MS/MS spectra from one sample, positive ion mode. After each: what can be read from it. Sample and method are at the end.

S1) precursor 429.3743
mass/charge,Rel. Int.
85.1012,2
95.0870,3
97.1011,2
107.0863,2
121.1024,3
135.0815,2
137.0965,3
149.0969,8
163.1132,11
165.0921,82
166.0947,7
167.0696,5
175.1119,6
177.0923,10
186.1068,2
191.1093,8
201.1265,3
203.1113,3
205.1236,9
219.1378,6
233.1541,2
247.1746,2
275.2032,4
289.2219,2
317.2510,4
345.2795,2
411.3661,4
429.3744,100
Assigned ions: 205.1236 C13H17O2+, 177.0923 C11H13O2+, 165.0921 C10H13O2+, 163.1132 C11H15O+. The ion is C29H49O2+. Retention time: 493 s.

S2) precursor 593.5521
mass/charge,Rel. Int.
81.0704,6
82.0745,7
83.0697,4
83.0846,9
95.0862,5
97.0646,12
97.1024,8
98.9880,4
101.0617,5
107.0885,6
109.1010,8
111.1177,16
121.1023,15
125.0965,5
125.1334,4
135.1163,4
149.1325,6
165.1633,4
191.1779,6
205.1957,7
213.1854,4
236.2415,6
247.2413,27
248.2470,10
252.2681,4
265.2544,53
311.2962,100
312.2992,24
The ion is C38H73O4+. Retention time: 487 s.

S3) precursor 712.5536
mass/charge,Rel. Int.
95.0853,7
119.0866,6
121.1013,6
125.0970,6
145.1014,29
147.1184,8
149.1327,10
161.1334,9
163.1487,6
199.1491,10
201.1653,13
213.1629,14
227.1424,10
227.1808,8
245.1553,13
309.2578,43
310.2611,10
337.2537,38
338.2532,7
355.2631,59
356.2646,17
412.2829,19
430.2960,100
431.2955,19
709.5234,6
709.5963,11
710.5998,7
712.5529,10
Fragment formulas: 430.2960 C26H40NO4+, 355.2631 C24H35O2+, 309.2578 C23H33+. Ion C44H74NO6+, likely [M+H]+ of C44H73NO6; structure open. Retention time: 484 s.
Possible structures for C44H73NO6 [M+H]+ (probability): CCCCCCCCC=CCCCCCCCC(=O)OC1CCC2(C)C(CCC3C2CC(=O)C2(C)C(C(C)CCC(=O)NCC(=O)O)CCC32)C1 (in silico), p=0.16 | not listed, p=0.84

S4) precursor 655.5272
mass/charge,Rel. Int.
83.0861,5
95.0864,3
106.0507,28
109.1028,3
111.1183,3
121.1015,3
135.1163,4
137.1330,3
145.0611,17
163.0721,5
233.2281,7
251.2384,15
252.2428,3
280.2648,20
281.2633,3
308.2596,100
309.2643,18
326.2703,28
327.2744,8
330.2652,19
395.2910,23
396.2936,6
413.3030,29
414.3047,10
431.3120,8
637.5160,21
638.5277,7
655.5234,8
Ion C37H71N2O7+, likely [M+H]+ of C37H70N2O7; structure open. Class: Carboxylic acids and derivatives. Retention time: 478 s.
Possible structures for C37H70N2O7 [M+H]+ (probability): CC(C)CCCCCCCCCCCC(=O)OC(CCCCCCCCCCCC(C)C)CC(=O)NCC(=O)NC(CO)C(=O)O, p=0.49 | NAGlySer 15:0/17:0, CCCCCCCCCCCCCCC(=O)OC(CCCCCCCC)CCCCCCCC(=O)NCC(=O)NC(CO)C(=O)O, p=0.05 | not listed, p=0.46

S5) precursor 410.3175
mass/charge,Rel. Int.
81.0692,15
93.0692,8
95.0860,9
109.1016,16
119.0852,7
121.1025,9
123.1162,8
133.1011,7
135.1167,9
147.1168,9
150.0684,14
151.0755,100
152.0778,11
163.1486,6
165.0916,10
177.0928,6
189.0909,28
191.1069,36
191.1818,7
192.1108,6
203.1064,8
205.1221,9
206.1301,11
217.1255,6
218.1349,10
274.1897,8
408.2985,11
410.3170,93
The ion is best explained as C28H42O2+. Retention time: 462 s.

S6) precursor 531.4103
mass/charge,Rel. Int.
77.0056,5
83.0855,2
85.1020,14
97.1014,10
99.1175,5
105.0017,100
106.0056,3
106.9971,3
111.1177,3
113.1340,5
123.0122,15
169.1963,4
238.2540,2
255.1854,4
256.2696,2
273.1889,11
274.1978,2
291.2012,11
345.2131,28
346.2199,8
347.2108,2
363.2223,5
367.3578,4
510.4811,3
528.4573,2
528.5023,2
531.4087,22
Assigned ions: 123.0122 C3H7O3S+, 105.0017 C3H5O2S+, 85.1020 C6H13+. Level 3: C30H58O5S | [M+H]+ | CCCCCCCCCCCCOC(=O)CCSCCC(=O)OCCCCCCC(O)CCCCC or isomer Chain, branch and double-bond positions are not determined. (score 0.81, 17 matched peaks). Retention time: 482 s.

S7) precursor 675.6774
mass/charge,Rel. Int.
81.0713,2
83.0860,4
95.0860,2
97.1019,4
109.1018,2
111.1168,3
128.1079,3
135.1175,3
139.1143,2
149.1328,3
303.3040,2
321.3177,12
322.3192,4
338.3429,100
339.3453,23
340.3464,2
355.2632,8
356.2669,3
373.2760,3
The ion is C44H87N2O2+. Retention time: 444 s.

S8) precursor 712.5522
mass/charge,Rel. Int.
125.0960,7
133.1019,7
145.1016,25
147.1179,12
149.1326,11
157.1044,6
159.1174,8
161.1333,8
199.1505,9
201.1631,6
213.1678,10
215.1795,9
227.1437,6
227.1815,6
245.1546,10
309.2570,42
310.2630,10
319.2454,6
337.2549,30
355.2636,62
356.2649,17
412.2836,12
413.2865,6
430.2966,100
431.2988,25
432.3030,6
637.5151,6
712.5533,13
Fragment formulas: 430.2966 C26H40NO4+, 412.2836 C26H38NO3+, 355.2636 C24H35O2+, 337.2549 C24H33O+, 309.2570 C23H33+, 145.1016 C11H13+. Ion C44H74NO6+, likely [M+H]+ of C44H73NO6; structure open. Class: Steroids and steroid derivatives. Retention time: 483 s.
Possible structures for C44H73NO6 [M+H]+ (probability): CCCCCCCCC=CCCCCCCCC(=O)OC1CCC2(C)C(CCC3C2CC(=O)C2(C)C(C(C)CCC(=O)NCC(=O)O)CCC32)C1 (in silico), p=0.16 | not listed, p=0.84

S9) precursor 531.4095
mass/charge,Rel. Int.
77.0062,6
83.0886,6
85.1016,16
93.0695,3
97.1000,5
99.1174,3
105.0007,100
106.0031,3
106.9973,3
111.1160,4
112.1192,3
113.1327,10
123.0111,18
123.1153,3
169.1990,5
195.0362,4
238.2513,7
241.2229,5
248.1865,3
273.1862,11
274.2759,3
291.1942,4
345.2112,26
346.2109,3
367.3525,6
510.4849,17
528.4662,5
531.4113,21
C30H58O5S, [M+H]+: CCCCCCCCCCCCOC(=O)CCSCCC(=O)OCCCCCCC(O)CCCCC or an isomer (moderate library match). Chain isomers are possible. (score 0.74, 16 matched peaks). Retention time: 483 s.

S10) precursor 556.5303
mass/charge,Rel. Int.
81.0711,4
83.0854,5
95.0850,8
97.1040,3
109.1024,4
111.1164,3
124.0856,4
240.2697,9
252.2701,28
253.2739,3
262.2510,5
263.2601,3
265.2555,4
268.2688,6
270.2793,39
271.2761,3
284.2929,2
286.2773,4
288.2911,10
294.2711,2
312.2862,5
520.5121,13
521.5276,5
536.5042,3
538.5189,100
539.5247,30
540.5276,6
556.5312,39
Peaks explained: 538.5189 C34H68NO3+, 270.2793 C17H36NO+, 252.2701 C17H34N+. Ion C34H70NO4+, likely [M+H]+ of C34H69NO4; structure open. Retention time: 485 s.

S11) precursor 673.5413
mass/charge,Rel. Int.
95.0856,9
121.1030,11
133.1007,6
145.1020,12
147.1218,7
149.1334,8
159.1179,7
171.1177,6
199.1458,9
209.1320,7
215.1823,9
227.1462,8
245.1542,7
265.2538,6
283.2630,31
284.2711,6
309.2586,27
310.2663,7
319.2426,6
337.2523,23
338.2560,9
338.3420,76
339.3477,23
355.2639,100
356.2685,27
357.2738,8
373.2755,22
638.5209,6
Ion C42H73O6+, likely [M+H]+ of C42H72O6; structure open. Retention time: 443 s.

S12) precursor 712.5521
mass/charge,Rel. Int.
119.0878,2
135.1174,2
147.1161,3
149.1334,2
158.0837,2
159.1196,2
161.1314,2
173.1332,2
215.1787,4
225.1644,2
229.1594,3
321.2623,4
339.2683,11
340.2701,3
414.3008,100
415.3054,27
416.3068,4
Ion C44H74NO6+, likely [M+H]+ of C44H73NO6; structure open. Retention time: 473 s.
Possible structures for C44H73NO6 [M+H]+ (probability): CCCCCC=CCC=CCCCCCCCC(=O)OC1CCC2(C)C(CCC3C2CC(O)C2(C)C(C(C)CCC(=O)NCC(=O)O)CCC32)C1, p=0.48 | not listed, p=0.52

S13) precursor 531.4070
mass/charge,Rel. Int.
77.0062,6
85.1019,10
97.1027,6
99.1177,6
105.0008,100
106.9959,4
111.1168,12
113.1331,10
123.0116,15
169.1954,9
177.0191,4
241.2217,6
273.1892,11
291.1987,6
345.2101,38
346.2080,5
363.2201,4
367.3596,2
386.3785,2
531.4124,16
Level 2: C30H58O5S | [M+H]+ | CCCCCCCCCCCCOC(=O)CCSCCC(=O)OCCCCCCC(O)CCCCC Chain, branch and double-bond positions are not determined. Retention time: 481 s.

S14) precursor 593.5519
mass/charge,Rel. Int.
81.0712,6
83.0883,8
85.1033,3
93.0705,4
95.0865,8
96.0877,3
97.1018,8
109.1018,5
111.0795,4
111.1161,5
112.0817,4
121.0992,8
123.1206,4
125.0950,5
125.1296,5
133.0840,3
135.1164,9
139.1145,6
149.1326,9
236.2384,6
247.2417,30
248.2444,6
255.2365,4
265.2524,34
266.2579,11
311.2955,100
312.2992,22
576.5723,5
Fragment formulas: 311.2955 C20H39O2+, 265.2524 C18H33O+, 247.2417 C18H31+. The ion is C38H73O4+. Class: Fatty Acyls. Retention time: 488 s.

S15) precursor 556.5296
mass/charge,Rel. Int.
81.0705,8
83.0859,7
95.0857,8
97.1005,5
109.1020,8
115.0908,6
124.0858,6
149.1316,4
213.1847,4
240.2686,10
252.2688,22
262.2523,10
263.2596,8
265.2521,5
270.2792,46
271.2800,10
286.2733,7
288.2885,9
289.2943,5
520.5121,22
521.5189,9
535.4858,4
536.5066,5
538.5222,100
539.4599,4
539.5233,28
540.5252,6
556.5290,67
Fragment formulas: 538.5222 C34H68NO3+, 270.2792 C17H36NO+, 252.2688 C17H34N+. Ion C34H70NO4+, likely [M+H]+ of C34H69NO4; structure open. Retention time: 484 s.

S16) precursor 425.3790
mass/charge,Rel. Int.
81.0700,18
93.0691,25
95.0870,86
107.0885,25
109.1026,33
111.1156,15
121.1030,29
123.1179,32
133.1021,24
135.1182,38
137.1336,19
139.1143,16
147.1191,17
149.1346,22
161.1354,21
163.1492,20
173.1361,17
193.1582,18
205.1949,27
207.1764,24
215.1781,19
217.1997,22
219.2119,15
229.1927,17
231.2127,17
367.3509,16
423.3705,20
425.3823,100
The ion is C30H49O+. Retention time: 482 s.

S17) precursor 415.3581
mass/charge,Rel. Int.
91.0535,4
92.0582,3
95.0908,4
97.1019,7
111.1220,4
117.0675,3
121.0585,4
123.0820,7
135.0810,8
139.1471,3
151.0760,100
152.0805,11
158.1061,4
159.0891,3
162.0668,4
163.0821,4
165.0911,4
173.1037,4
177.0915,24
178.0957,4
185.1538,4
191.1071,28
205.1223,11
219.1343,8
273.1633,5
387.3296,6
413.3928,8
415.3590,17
The ion is C28H47O2+. Retention time: 489 s.
Possible structures for C28H46O2 [M+H]+ (probability): CC(C)=CCCC(C)CCCC(C)CCCC1(C)CCc2cc(O)c(C)c(C)c2O1, p=0.14 | CC(C)=CCCC(C)CCCC(C)CCCC1(C)CCc2c(C)c(O)cc(C)c2O1, p=0.07 | not listed, p=0.79

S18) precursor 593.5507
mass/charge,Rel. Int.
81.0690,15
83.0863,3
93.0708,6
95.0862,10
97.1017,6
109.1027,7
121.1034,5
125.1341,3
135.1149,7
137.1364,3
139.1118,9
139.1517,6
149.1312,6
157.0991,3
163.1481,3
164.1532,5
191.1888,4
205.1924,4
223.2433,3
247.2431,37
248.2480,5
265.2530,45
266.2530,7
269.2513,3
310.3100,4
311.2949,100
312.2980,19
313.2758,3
The ion is C38H73O4+. Retention time: 490 s.

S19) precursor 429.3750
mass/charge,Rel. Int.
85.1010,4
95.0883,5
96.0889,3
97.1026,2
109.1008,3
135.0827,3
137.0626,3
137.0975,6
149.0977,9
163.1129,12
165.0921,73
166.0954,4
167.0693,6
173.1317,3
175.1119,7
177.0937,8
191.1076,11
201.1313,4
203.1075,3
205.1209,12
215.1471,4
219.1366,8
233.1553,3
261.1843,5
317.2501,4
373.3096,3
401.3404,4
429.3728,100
The ion is C29H49O2+. Class: Prenol lipids. Retention time: 490 s.
Possible structures (probability): Cc1c(C)c2c(c(C)c1O)C=CC(C)(CCCC(C)CCCC(C)CCCC(C)C)O2 as [M+H]+, p=0.12 | Tocopherylquinone, CC1=C(C)C(=O)C(CCC(C)(O)CCCC(C)CCCC(C)CCCC(C)C)=C(C)C1=O as [M+H-H2O]+, p=0.09 | Cc1c(C)c2c(c(C)c1O)CCC(C)(CCCC(C)CCCC(C)CCCC(C)(C)O)O2 as [M+H-H2O]+, p=0.04 | 13-hydroxy-alpha-tocopherol, Cc1c(C)c2c(c(C)c1O)CCC(C)(CCCC(C)CCCC(C)CCCC(C)CO)O2 as [M+H-H2O]+, p=0.03 | not listed, p=0.72

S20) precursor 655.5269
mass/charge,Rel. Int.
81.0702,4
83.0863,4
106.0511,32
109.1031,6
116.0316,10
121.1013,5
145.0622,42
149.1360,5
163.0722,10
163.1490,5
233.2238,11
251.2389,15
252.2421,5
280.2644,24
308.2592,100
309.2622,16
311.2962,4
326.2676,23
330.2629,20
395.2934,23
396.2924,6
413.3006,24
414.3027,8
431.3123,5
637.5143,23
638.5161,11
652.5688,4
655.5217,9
Ion C37H71N2O7+, likely [M+H]+ of C37H70N2O7; structure open. Retention time: 476 s.
Possible structures for C37H70N2O7 [M+H]+ (probability): CC(C)CCCCCCCCCCCC(=O)OC(CCCCCCCCCCCC(C)C)CC(=O)NCC(=O)NC(CO)C(=O)O, p=0.49 | NAGlySer 15:0/17:0, CCCCCCCCCCCCCCC(=O)OC(CCCCCCCC)CCCCCCCC(=O)NCC(=O)NC(CO)C(=O)O, p=0.05 | not listed, p=0.46

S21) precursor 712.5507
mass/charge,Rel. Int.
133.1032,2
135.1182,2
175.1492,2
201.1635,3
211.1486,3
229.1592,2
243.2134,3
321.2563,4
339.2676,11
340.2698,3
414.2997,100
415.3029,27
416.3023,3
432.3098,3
Ion C44H74NO6+, likely [M+H]+ of C44H73NO6; structure open. Retention time: 472 s.
Possible structures for C44H73NO6 [M+H]+ (probability): CCCCCC=CCC=CCCCCCCCC(=O)OC1CCC2(C)C(CCC3C2CC(O)C2(C)C(C(C)CCC(=O)NCC(=O)O)CCC32)C1, p=0.48 | not listed, p=0.52

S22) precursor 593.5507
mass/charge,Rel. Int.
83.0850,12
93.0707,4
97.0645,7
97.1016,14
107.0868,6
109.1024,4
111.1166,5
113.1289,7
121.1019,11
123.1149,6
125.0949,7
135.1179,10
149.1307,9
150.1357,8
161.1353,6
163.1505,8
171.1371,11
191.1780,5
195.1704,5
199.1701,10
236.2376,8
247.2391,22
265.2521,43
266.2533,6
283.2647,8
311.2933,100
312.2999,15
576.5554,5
Assigned ions: 311.2933 C20H39O2+, 265.2521 C18H33O+, 171.1371 C10H19O2+, 121.1019 C9H13+, 97.1016 C7H13+, 83.0850 C6H11+. The ion is C38H73O4+. Class: Fatty Acyls. Retention time: 485 s.

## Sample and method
Species: Homo sapiens
Mass spectrometer: maXis
Preparation in this study: Fecal extracts analysed by untargeted LC-MS/MS on a Bruker maXis qTOF mass spectrometer.
Material: feces
Method: maXis qTOF LC-MS/MS
Plant types per week: fewer than 5
Study: Feature-Based Molecular Networking Workshop - American Gut subset with metadata for plant consumption
Tags: AMG, workshop, feature-based molecular networking
